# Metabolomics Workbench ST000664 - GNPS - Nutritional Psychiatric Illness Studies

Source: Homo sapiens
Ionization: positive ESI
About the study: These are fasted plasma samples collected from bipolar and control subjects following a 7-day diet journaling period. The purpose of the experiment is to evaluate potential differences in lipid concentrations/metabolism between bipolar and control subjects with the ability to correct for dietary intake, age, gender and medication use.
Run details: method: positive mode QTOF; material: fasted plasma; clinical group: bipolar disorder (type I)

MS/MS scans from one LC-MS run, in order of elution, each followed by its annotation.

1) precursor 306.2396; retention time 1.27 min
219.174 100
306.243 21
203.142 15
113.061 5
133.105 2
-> Composition C19H32NO2+; not identified further. Estimated probability 0.99.
Peaks:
  113.061 = C6H9O2+
  203.142 = C14H19O+
  219.174 = C15H23O+ loss of C4H9NO
  306.243 = C19H32NO2+ (precursor)

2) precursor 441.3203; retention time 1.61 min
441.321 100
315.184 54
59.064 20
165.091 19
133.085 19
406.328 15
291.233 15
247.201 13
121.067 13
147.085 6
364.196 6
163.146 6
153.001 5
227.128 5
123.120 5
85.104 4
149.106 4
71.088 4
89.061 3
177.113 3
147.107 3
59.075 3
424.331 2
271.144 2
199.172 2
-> Composition C25H45O6+; not identified further. Another ion of the same compound would help confirm this. Estimated probability 0.94.
Peaks:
  121.067 = C8H9O+
  165.091 = C10H13O2+
  227.128 = C12H19O4+
  291.233 = C19H31O2+
  315.184 = C16H27O6+
  441.321 = C25H45O6+ (precursor)

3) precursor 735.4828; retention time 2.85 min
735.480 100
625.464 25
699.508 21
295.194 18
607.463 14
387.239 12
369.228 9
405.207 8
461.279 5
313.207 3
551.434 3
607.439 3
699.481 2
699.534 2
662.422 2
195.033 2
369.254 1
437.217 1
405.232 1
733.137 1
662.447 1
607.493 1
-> Not annotated.

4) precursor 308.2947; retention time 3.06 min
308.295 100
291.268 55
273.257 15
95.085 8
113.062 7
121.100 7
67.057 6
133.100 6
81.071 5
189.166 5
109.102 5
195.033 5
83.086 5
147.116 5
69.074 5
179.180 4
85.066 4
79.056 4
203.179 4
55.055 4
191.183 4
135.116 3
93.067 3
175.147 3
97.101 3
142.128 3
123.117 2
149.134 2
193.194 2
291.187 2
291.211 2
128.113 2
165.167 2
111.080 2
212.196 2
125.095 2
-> Composition C20H38NO+; not identified further. Estimated probability 0.99.
Peaks:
  55.055 = C4H7+
  81.071 = C6H9+
  83.086 = C6H11+
  85.066 = C5H9O+
  95.085 = C7H11+
  97.101 = C7H13+
  109.102 = C8H13+
  121.100 = C9H13+
  123.117 = C9H15+
  133.100 = C10H13+
  135.116 = C10H15+
  147.116 = C11H15+
  179.180 = C13H23+
  193.194 = C14H25+
  273.257 = C20H33+ loss of H2O + NH3
  291.268 = C20H35O+ loss of NH3
  308.295 = C20H38NO+ (precursor)

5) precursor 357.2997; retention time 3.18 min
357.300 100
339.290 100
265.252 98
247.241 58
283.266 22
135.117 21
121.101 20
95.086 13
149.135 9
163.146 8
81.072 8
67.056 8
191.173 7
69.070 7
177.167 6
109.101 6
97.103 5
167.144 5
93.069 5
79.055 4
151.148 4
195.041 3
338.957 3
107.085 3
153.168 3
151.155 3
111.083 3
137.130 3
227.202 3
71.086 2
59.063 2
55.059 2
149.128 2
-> Composition C21H41O4+; not identified further. Class: Glycerolipids. Estimated probability 1.00.
Peaks:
  69.070 = C5H9+
  81.072 = C6H9+
  93.069 = C7H9+
  95.086 = C7H11+
  97.103 = C7H13+
  109.101 = C8H13+
  121.101 = C9H13+
  135.117 = C10H15+
  167.144 = C11H19O+
  247.241 = C18H31+
  265.252 = C18H33O+ loss of C3H8O3
  283.266 = C18H35O2+ loss of C3H6O2
  339.290 = C21H39O3+ loss of H2O
  357.300 = C21H41O4+ (precursor)

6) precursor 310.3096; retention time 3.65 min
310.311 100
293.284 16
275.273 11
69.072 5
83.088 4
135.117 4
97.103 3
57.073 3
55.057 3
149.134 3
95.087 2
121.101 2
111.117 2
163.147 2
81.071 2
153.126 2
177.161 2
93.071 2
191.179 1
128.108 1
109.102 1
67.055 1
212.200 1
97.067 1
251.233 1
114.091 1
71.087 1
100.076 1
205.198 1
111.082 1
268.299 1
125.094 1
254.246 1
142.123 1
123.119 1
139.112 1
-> Composition C20H40NO+; not identified further. Class: Fatty Acyls. Estimated probability 0.99.
Peaks:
  67.055 = C5H7+
  71.087 = C5H11+
  81.071 = C6H9+
  93.071 = C7H9+
  95.087 = C7H11+
  97.103 = C7H13+
  100.076 = C5H10NO+
  109.102 = C8H13+
  111.082 = C7H11O+
  111.117 = C8H15+
  114.091 = C6H12NO+
  121.101 = C9H13+
  128.108 = C7H14NO+
  135.117 = C10H15+
  139.112 = C9H15O+
  142.123 = C8H16NO+
  153.126 = C10H17O+
  163.147 = C12H19+
  212.200 = C13H26NO+ loss of C7H14
  254.246 = C16H32NO+ loss of C4H8
  268.299 = C18H38N+ loss of C2H2O
  275.273 = C20H35+ loss of H2O + NH3
  293.284 = C20H37O+ loss of NH3
  310.311 = C20H40NO+ (precursor)

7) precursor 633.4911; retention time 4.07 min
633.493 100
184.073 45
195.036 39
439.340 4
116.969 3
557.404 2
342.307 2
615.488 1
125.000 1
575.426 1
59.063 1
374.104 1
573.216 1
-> sphingomyelin; SM 29:1;O2; C34H69N2O6P; [M+H]+.
Peaks:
  184.073 = C5H15NO4P+
  633.493 = C34H70N2O6P+ (precursor)

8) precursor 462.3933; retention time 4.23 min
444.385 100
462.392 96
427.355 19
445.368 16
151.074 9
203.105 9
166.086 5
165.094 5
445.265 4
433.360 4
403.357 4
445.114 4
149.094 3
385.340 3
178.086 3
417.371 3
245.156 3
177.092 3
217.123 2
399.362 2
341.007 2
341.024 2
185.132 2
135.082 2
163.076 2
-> Best ion formula, uncertain: C29H52NO3+. Estimated probability 0.67.
Peaks:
  166.086 = C9H12NO2+
  203.105 = C13H15O2+
  427.355 = C29H47O2+ loss of H2O + NH3
  444.385 = C29H50NO2+ loss of H2O
  445.368 = C29H49O3+ loss of NH3
  462.392 = C29H52NO3+ (precursor)

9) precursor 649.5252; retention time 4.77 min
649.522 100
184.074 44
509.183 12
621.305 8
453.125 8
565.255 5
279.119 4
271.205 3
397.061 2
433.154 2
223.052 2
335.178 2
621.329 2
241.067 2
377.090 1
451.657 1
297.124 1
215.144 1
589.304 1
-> Fragments are those of a sphingomyelin. Mass fits SM 30:0;O2, C35H73N2O6P, as [M+H]+.
Peaks:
  184.074 = C5H15NO4P+
  649.522 = C35H74N2O6P+ (precursor)

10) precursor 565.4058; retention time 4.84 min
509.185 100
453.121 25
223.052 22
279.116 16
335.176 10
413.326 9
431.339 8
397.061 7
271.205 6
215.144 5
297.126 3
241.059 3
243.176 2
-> Not annotated.

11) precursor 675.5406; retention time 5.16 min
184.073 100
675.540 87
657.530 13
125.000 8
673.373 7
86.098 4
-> Lipid: SM 32:1;O2 (C37H75N2O6P, [M+H]+).
Peaks:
  125.000 = C2H6O4P+
  184.073 = C5H15NO4P+
  657.530 = C37H74N2O5P+ loss of H2O
  675.540 = C37H76N2O6P+ (precursor)

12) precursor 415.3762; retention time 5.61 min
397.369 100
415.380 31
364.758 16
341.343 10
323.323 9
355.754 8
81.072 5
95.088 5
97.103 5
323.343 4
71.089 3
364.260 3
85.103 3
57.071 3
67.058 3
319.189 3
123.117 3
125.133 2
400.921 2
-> Composition C25H51O4+; not identified further. Another ion of the same compound would help confirm this. Estimated probability 0.95.
Peaks:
  341.343 = C22H45O2+ loss of C3H6O2
  397.369 = C25H49O3+ loss of H2O
  415.380 = C25H51O4+ (precursor)

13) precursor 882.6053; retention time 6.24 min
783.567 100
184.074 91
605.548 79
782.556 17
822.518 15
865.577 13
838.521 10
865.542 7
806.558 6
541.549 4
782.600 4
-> Level 4: C45H89NO13P+.
Peaks:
  184.074 = C5H15NO4P+
  782.556 = C40H81NO11P+
  865.577 = C45H86O13P+ loss of NH3

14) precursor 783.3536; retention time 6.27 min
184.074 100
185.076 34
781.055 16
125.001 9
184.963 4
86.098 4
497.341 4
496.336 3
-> Unassigned.

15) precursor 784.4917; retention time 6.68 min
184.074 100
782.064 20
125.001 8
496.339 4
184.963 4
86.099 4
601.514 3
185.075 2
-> Level 4: C45H71NO8P+.
Peaks:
  125.001 = C2H6O4P+
  184.074 = C5H15NO4P+

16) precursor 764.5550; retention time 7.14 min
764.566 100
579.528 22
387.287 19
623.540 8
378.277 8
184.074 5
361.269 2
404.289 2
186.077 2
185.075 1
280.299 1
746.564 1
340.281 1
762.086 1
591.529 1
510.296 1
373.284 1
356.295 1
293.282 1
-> Composition C44H79NO7P+; not identified further. Class: Glycerophospholipids. Estimated probability 1.00.
Peaks:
  184.074 = C5H15NO4P+
  186.077 = C8H12NO4+
  280.299 = C19H38N+
  387.287 = C25H39O3+
  764.566 = C44H79NO7P+ (precursor)

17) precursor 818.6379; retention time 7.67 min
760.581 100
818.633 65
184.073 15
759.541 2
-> Composition C47H90NNaO6P+; not identified further. Another ion of the same compound would help confirm this. Estimated probability 0.97.

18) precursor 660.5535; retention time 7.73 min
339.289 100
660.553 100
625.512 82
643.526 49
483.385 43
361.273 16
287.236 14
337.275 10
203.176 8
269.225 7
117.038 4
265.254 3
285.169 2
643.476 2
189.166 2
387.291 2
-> Composition C41H74NO5+; not identified further. Class: Glycerolipids. Estimated probability 1.00.
Peaks:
  269.225 = C20H29+
  287.236 = C20H31O+
  337.275 = C21H37O3+
  339.289 = C21H39O3+
  361.273 = C23H37O3+
  643.526 = C41H71O5+ loss of NH3
  660.553 = C41H74NO5+ (precursor)
